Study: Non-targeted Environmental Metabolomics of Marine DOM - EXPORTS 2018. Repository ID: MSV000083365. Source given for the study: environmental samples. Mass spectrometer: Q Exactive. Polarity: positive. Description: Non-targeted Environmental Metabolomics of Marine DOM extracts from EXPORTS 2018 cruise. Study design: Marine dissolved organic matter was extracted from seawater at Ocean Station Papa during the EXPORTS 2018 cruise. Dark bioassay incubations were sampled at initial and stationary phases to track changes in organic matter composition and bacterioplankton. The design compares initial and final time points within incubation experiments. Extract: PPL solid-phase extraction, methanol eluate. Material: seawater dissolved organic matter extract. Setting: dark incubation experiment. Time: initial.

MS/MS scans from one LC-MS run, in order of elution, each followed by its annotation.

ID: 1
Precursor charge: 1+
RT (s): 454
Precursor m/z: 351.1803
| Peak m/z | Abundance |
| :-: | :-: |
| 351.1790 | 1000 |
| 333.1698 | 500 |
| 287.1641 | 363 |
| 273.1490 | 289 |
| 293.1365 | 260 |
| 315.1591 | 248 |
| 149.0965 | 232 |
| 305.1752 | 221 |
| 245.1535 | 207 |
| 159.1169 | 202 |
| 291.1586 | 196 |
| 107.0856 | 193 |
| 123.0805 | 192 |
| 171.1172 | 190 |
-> Ion formula C19H27O6+; adduct and structure open.
Peaks:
107.0856 C8H11+
149.0965 C10H13O+
159.1169 C12H15+
171.1172 C13H15+
245.1535 C16H21O2+
273.1490 C17H21O3+
287.1641 C18H23O3+
291.1586 C17H23O4+
305.1752 C18H25O4+
315.1591 C19H23O4+
333.1698 C19H25O5+
351.1790 precursor

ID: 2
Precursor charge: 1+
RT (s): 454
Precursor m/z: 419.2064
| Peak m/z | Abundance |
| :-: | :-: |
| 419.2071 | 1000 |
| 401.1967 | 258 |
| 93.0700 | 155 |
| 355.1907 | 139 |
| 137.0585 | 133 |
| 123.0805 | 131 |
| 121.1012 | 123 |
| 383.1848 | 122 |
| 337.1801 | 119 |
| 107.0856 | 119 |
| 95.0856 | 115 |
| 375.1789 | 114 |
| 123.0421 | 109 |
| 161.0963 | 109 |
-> Ion formula C23H31O7+; adduct and structure open.
Peaks:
93.0700 C7H9+
95.0856 C7H11+
107.0856 C8H11+
121.1012 C9H13+
161.0963 C11H13O+
337.1801 C22H25O3+
355.1907 C22H27O4+
383.1848 C23H27O5+
401.1967 C23H29O6+
419.2071 precursor

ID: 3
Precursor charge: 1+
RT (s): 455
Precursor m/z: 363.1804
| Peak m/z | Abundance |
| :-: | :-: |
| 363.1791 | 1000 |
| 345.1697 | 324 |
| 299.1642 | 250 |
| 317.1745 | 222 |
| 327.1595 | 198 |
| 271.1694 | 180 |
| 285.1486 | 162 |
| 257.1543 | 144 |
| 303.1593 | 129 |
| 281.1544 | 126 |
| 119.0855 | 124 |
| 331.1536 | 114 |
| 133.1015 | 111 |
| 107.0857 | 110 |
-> Ion formula C20H27O6+; adduct and structure open.
Peaks:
107.0857 C8H11+
119.0855 C9H11+
133.1015 C10H13+
257.1543 C17H21O2+
271.1694 C18H23O2+
281.1544 C19H21O2+
285.1486 C18H21O3+
299.1642 C19H23O3+
303.1593 C18H23O4+
317.1745 C19H25O4+
327.1595 C20H23O4+
331.1536 C19H23O5+
345.1697 C20H25O5+
363.1791 precursor

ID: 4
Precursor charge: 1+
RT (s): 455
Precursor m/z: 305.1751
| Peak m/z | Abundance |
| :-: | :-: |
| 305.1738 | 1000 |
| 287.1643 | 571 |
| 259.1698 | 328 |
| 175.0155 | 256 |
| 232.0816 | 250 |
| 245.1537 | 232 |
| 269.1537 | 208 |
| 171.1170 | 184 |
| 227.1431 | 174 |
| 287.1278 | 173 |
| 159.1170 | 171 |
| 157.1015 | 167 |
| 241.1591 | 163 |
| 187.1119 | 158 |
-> Ion formula C18H25O4+; adduct and structure open.
Peaks:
157.1015 C12H13+
159.1170 C12H15+
171.1170 C13H15+
187.1119 C13H15O+
227.1431 C16H19O+
241.1591 C17H21O+
245.1537 C16H21O2+
259.1698 C17H23O2+
269.1537 C18H21O2+
287.1643 C18H23O3+
305.1738 precursor

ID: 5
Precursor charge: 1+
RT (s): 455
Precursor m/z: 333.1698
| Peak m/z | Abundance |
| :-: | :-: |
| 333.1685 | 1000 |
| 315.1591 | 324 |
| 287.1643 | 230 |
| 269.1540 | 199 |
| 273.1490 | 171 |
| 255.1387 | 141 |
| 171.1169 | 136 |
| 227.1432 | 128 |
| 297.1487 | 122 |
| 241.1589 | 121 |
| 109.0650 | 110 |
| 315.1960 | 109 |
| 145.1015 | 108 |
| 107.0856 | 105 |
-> Ion formula C19H25O5+; adduct and structure open.
Peaks:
107.0856 C8H11+
109.0650 C7H9O+
145.1015 C11H13+
171.1169 C13H15+
227.1432 C16H19O+
241.1589 C17H21O+
255.1387 C17H19O2+
269.1540 C18H21O2+
273.1490 C17H21O3+
287.1643 C18H23O3+
297.1487 C19H21O3+
315.1591 C19H23O4+
333.1685 precursor

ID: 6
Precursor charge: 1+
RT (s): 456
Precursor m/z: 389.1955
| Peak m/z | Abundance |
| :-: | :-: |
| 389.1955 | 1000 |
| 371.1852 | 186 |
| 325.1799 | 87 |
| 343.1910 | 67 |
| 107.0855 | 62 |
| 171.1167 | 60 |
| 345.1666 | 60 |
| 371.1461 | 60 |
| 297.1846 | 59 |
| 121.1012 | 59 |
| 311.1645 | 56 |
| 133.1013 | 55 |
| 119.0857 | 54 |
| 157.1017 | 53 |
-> Best ion formula, uncertain: C22H29O6+.
Peaks:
107.0855 C8H11+
119.0857 C9H11+
121.1012 C9H13+
133.1013 C10H13+
157.1017 C12H13+
171.1167 C13H15+
297.1846 C20H25O2+
311.1645 C20H23O3+
325.1799 C21H25O3+
343.1910 C21H27O4+
371.1852 C22H27O5+
389.1955 precursor

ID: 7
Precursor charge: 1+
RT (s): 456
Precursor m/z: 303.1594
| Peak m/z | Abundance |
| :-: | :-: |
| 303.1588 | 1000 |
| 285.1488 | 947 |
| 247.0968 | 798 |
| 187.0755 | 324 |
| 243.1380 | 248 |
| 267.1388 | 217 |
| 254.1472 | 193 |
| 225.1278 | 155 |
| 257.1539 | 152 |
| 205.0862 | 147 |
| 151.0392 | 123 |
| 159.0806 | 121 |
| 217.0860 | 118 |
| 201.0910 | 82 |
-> Ion formula C18H23O4+; adduct and structure open.
Peaks:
151.0392 C8H7O3+
159.0806 C11H11O+
187.0755 C12H11O2+
201.0910 C13H13O2+
205.0862 C12H13O3+
217.0860 C13H13O3+
225.1278 C16H17O+
243.1380 C16H19O2+
247.0968 C14H15O4+
257.1539 C17H21O2+
267.1388 C18H19O2+
285.1488 C18H21O3+
303.1588 precursor

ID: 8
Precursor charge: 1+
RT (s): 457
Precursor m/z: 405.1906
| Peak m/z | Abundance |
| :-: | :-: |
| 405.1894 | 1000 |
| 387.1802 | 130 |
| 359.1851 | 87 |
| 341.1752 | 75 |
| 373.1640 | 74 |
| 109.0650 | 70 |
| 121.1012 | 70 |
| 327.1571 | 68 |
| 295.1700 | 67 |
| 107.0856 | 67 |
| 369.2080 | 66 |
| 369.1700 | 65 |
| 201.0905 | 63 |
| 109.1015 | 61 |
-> Ion formula C22H29O7+; adduct and structure open.
Peaks:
107.0856 C8H11+
109.0650 C7H9O+
109.1015 C8H13+
121.1012 C9H13+
201.0905 C13H13O2+
295.1700 C20H23O2+
341.1752 C21H25O4+
359.1851 C21H27O5+
369.1700 C22H25O5+
373.1640 C21H25O6+
387.1802 C22H27O6+
405.1894 precursor

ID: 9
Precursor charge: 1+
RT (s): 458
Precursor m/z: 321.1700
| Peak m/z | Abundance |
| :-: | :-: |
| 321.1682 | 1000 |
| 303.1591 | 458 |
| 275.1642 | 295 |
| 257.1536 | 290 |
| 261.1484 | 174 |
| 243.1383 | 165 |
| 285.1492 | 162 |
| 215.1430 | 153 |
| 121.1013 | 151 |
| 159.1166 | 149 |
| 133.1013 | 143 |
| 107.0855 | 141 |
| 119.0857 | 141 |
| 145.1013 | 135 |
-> Ion formula C18H25O5+; adduct and structure open.
Peaks:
107.0855 C8H11+
119.0857 C9H11+
121.1013 C9H13+
133.1013 C10H13+
145.1013 C11H13+
159.1166 C12H15+
215.1430 C15H19O+
243.1383 C16H19O2+
257.1536 C17H21O2+
261.1484 C16H21O3+
275.1642 C17H23O3+
285.1492 C18H21O3+
303.1591 C18H23O4+
321.1682 precursor

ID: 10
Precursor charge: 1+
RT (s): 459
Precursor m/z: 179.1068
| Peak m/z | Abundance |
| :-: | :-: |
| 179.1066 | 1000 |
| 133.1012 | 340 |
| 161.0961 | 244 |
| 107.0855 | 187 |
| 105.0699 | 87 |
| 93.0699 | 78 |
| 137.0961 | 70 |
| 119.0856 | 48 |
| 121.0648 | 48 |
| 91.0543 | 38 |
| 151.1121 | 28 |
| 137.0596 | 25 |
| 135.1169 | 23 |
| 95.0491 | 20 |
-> Ion formula C11H15O2+; adduct and structure open.
Peaks:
91.0543 C7H7+
93.0699 C7H9+
95.0491 C6H7O+
105.0699 C8H9+
107.0855 C8H11+
119.0856 C9H11+
121.0648 C8H9O+
133.1012 C10H13+
135.1169 C10H15+
137.0596 C8H9O2+
137.0961 C9H13O+
151.1121 C10H15O+
161.0961 C11H13O+
179.1066 precursor

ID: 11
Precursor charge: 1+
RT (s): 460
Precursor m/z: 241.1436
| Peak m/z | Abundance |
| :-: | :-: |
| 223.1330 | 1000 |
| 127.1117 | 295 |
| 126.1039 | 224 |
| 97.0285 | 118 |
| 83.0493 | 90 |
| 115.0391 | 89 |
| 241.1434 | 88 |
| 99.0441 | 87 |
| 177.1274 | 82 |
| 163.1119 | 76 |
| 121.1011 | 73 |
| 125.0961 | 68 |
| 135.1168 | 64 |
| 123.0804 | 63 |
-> Likely formula C13H20O4 ([M+H]+, ion C13H21O4+).
Peaks:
83.0493 C5H7O+
97.0285 C5H5O2+
99.0441 C5H7O2+
115.0391 C5H7O3+
121.1011 C9H13+
125.0961 C8H13O+
127.1117 C8H15O+
135.1168 C10H15+
163.1119 C11H15O+
177.1274 C12H17O+
223.1330 C13H19O3+
241.1434 precursor

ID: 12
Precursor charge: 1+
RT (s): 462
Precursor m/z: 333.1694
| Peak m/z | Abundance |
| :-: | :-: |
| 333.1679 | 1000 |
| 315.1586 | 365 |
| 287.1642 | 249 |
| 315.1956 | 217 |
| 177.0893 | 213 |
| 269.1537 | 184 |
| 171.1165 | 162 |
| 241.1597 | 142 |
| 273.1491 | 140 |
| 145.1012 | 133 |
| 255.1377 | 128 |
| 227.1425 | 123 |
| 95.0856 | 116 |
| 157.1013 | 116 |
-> Ion formula C19H25O5+; adduct and structure open.
Peaks:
95.0856 C7H11+
145.1012 C11H13+
157.1013 C12H13+
171.1165 C13H15+
227.1425 C16H19O+
241.1597 C17H21O+
255.1377 C17H19O2+
269.1537 C18H21O2+
273.1491 C17H21O3+
287.1642 C18H23O3+
315.1586 C19H23O4+
333.1679 precursor

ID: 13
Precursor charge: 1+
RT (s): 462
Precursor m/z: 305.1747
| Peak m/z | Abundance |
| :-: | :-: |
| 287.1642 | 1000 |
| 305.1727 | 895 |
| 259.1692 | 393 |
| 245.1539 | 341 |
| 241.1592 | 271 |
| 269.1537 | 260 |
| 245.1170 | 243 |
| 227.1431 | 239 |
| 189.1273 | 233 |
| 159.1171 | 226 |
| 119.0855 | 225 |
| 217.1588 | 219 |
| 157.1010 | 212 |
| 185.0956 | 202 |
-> Ion formula C18H25O4+; adduct and structure open.
Peaks:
119.0855 C9H11+
157.1010 C12H13+
159.1171 C12H15+
185.0956 C13H13O+
189.1273 C13H17O+
217.1588 C15H21O+
227.1431 C16H19O+
241.1592 C17H21O+
245.1170 C15H17O3+
245.1539 C16H21O2+
259.1692 C17H23O2+
269.1537 C18H21O2+
287.1642 C18H23O3+
305.1727 precursor

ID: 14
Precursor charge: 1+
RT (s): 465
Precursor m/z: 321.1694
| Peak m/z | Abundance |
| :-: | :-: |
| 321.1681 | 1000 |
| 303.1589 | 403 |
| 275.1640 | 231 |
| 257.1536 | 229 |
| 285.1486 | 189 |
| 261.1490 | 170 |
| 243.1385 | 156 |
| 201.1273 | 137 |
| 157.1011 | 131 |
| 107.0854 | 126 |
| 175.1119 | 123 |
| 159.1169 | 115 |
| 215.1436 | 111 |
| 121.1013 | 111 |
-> Ion formula C18H25O5+; adduct and structure open.
Peaks:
107.0854 C8H11+
121.1013 C9H13+
157.1011 C12H13+
159.1169 C12H15+
175.1119 C12H15O+
201.1273 C14H17O+
215.1436 C15H19O+
243.1385 C16H19O2+
257.1536 C17H21O2+
261.1490 C16H21O3+
275.1640 C17H23O3+
285.1486 C18H21O3+
303.1589 C18H23O4+
321.1681 precursor

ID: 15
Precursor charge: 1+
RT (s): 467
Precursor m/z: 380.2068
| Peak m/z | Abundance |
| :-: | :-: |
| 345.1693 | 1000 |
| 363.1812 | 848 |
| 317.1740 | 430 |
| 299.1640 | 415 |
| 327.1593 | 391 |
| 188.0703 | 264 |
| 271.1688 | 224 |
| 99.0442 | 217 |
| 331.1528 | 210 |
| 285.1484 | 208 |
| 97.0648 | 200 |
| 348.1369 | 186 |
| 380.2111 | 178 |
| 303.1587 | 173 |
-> Ion formula C20H30NO6+; adduct and structure open.
Peaks:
97.0648 C6H9O+
99.0442 C5H7O2+
188.0703 C11H10NO2+
271.1688 C18H23O2+
285.1484 C18H21O3+
299.1640 C19H23O3+
303.1587 C18H23O4+
317.1740 C19H25O4+
327.1593 C20H23O4+
345.1693 C20H25O5+
363.1812 C20H27O6+
380.2111 precursor

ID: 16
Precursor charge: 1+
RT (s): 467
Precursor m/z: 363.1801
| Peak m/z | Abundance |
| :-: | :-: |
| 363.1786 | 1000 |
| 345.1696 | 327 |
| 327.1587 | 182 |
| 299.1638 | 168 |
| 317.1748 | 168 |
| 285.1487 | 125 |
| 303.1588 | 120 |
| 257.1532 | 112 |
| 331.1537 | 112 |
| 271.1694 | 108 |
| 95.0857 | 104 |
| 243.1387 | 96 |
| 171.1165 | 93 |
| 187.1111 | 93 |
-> Ion formula C20H27O6+; adduct and structure open.
Peaks:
95.0857 C7H11+
171.1165 C13H15+
187.1111 C13H15O+
243.1387 C16H19O2+
257.1532 C17H21O2+
271.1694 C18H23O2+
285.1487 C18H21O3+
299.1638 C19H23O3+
303.1588 C18H23O4+
317.1748 C19H25O4+
327.1587 C20H23O4+
331.1537 C19H23O5+
345.1696 C20H25O5+
363.1786 precursor

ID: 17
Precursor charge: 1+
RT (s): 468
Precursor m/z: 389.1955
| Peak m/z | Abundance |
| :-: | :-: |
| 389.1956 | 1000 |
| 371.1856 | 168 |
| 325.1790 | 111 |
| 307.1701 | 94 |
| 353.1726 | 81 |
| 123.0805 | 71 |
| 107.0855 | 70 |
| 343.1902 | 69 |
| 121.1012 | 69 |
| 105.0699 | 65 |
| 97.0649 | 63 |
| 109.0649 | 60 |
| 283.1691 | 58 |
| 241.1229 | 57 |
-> Ion formula C22H29O6+; adduct and structure open.
Peaks:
97.0649 C6H9O+
105.0699 C8H9+
107.0855 C8H11+
109.0649 C7H9O+
121.1012 C9H13+
241.1229 C16H17O2+
283.1691 C19H23O2+
307.1701 C21H23O2+
325.1790 C21H25O3+
343.1902 C21H27O4+
371.1856 C22H27O5+
389.1956 precursor

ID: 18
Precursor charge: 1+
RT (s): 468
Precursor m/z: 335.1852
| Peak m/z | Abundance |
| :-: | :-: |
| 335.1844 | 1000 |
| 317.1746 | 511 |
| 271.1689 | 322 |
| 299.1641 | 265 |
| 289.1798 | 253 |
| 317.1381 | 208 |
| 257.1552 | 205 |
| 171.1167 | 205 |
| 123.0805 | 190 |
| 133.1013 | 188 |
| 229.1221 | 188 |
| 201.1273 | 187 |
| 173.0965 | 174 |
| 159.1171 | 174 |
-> Ion formula C19H27O5+; adduct and structure open.
Peaks:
133.1013 C10H13+
159.1171 C12H15+
171.1167 C13H15+
173.0965 C12H13O+
201.1273 C14H17O+
229.1221 C15H17O2+
271.1689 C18H23O2+
289.1798 C18H25O3+
299.1641 C19H23O3+
317.1746 C19H25O4+
335.1844 precursor

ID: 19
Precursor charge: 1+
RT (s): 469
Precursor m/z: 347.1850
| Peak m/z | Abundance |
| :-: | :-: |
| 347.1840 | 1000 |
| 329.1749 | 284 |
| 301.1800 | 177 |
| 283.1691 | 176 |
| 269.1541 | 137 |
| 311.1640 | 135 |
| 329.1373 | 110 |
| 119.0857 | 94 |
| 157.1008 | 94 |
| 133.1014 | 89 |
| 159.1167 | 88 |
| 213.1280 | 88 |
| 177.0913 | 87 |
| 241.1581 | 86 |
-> Ion formula C20H27O5+; adduct and structure open.
Peaks:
119.0857 C9H11+
133.1014 C10H13+
157.1008 C12H13+
159.1167 C12H15+
177.0913 C11H13O2+
213.1280 C15H17O+
241.1581 C17H21O+
269.1541 C18H21O2+
283.1691 C19H23O2+
301.1800 C19H25O3+
311.1640 C20H23O3+
329.1749 C20H25O4+
347.1840 precursor

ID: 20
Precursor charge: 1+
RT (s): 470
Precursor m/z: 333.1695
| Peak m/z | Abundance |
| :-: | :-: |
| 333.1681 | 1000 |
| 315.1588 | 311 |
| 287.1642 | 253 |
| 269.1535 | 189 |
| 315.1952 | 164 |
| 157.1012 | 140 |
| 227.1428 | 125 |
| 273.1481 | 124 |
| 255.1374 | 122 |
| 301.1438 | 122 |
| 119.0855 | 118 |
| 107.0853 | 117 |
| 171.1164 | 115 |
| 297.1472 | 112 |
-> Ion formula C19H25O5+; adduct and structure open.
Peaks:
107.0853 C8H11+
119.0855 C9H11+
157.1012 C12H13+
171.1164 C13H15+
227.1428 C16H19O+
255.1374 C17H19O2+
269.1535 C18H21O2+
273.1481 C17H21O3+
287.1642 C18H23O3+
301.1438 C18H21O4+
315.1588 C19H23O4+
333.1681 precursor
